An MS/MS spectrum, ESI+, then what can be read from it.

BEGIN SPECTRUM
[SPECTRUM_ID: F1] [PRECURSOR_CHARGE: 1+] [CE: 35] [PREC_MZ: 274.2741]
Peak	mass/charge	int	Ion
1	57.0701	451	C4H9+
2	59.0495	483	C3H7O+
3	161.8815	255
4	274.2754	999	C16H36NO2+ (precursor)
END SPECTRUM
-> Ion formula C16H36NO2+; adduct and structure open. Eluted at 5.9 min.

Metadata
Organism or sample type: Vibrio cholerae
MS platform: Thermo Fusion Orbitrap
Strain: N16961 background
Method: hilic pos
Material: bacterial cells
Sample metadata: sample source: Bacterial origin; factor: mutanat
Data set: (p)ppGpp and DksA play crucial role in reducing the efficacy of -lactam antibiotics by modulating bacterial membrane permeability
